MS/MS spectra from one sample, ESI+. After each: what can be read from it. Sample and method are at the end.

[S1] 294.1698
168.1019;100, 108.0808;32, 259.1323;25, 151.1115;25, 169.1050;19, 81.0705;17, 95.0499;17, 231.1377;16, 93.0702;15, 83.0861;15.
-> The ion is C16H24NO4+. Estimated probability 1.00. Retention 5.0 min.
Peaks: 81.0705 = C6H9+; 83.0861 = C6H11+; 93.0702 = C7H9+; 95.0499 = C6H7O+; 151.1115 = C10H15O+; 168.1019 = C9H14NO2+; 231.1377 = C15H19O2+; 259.1323 = C16H19O3+

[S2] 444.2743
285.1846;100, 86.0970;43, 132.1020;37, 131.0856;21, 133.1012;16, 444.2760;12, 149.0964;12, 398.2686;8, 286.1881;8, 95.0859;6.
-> Ion C26H38NO5+, likely [M+H]+ of C26H37NO5; structure open. Likely class: Prenol lipids. Estimated probability 0.86. Retention 5.4 min.
Ranked candidates for C26H37NO5 [M+H]+: CCC(C)C(NC(=O)C(C)c1ccc2c(c1)CCC1C(C)(C(=O)O)CCCC21C)C(=O)O (in silico), p=0.10; something else, p=0.90
Peaks: 86.0970 = C5H12N+; 95.0859 = C7H11+; 131.0856 = C10H11+; 132.1020 = C6H14NO2+; 133.1012 = C10H13+; 149.0964 = C10H13O+; 285.1846 = C19H25O2+; 398.2686 = C25H36NO3+; 444.2760 = C26H38NO5+ precursor

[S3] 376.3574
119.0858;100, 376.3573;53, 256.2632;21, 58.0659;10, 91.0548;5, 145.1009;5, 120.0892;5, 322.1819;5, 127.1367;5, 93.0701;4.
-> The ion is C25H46NO+. Likely class: Benzene and substituted derivatives. Estimated probability 0.99. Retention 5.5 min.
Ranked candidates for C25H46NO [M]+: CCc1ccc(C[N+](C)(C)CCCCCCCCCCCCCCO)cc1 (in silico), p=0.12; something else, p=0.88
Peaks: 58.0659 = C3H8N+; 91.0548 = C7H7+; 93.0701 = C7H9+; 119.0858 = C9H11+; 145.1009 = C11H13+; 256.2632 = C16H34NO+; 376.3573 = C25H46NO+ precursor

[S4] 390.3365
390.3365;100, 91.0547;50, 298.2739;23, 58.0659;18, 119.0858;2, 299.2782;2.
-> Ion C25H44NO2+, likely [M]+ of C25H44NO2; structure open. Likely class: Benzene and substituted derivatives. Estimated probability 0.95. Retention 5.6 min.
Ranked candidates for C25H44NO2 [M]+: C[N+](C)(CCCCCCCCCCCCCCCC(=O)O)Cc1ccccc1 (in silico), p=0.20; COC(=O)CCCCCCCCCCCCCC[N+](C)(C)Cc1ccccc1 (in silico), p=0.03; something else, p=0.77
Peaks: 58.0659 = C3H8N+; 91.0547 = C7H7+; 119.0858 = C9H11+; 298.2739 = C18H36NO2+; 390.3365 = C25H44NO2+ precursor

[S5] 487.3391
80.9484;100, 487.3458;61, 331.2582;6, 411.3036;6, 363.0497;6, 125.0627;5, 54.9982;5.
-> Not annotated. Retention 6.0 min.

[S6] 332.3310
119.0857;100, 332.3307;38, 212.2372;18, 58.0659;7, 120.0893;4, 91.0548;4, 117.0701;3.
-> The ion is C23H42N+. Likely class: Benzene and substituted derivatives. Estimated probability 1.00. Retention 6.6 min.
Peaks: 58.0659 = C3H8N+; 119.0857 = C9H11+; 212.2372 = C14H30N+; 332.3307 = C23H42N+ precursor

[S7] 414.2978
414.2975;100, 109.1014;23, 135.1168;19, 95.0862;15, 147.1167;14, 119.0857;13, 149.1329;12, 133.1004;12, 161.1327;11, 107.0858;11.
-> Ion C24H41NNaO3+, likely [M+Na]+ of C24H41NO3; structure open. Likely class: Benzene and substituted derivatives. Another ion of the same compound would help confirm this. Estimated probability 0.92. Retention 6.9 min.
Peaks: 95.0862 = C7H11+; 107.0858 = C8H11+; 109.1014 = C8H13+; 119.0857 = C9H11+; 133.1004 = C10H13+; 135.1168 = C10H15+; 147.1167 = C11H15+; 149.1329 = C11H17+; 161.1327 = C12H17+; 414.2975 = C24H41NNaO3+ precursor

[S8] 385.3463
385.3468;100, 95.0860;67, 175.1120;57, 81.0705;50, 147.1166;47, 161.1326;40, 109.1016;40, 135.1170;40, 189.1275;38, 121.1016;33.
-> The ion is C27H45O+. Estimated probability 0.99. Retention 7.1 min.
Peaks: 81.0705 = C6H9+; 95.0860 = C7H11+; 109.1016 = C8H13+; 121.1016 = C9H13+; 135.1170 = C10H15+; 147.1166 = C11H15+; 161.1326 = C12H17+; 175.1120 = C12H15O+; 189.1275 = C13H17O+; 385.3468 = C27H45O+ precursor

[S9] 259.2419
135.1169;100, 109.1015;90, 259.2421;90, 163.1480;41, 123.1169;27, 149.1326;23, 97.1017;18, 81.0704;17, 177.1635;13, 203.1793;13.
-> The ion is C19H31+. Estimated probability 1.00. Retention 7.8 min.
Peaks: 81.0704 = C6H9+; 97.1017 = C7H13+; 109.1015 = C8H13+; 123.1169 = C9H15+; 135.1169 = C10H15+; 149.1326 = C11H17+; 163.1480 = C12H19+; 177.1635 = C13H21+; 203.1793 = C15H23+; 259.2421 = C19H31+ precursor

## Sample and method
Organism: Rattus norvegicus
Acquired on: Q Exactive
Study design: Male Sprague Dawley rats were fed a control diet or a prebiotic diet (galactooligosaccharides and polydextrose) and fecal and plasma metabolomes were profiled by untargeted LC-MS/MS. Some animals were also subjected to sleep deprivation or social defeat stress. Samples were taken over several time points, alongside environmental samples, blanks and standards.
Latitude and longitude as deposited: 42.06 N, 87.67 W
Time: time point 2
Method: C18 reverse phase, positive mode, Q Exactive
Strain: Sprague Dawley
Treatment: prebiotic diet (GOS and polydextrose)
Extract: methanol-water methanol-water (1:1)
Material: feces
Study: ONR Primary - Stool and Plasma
Repository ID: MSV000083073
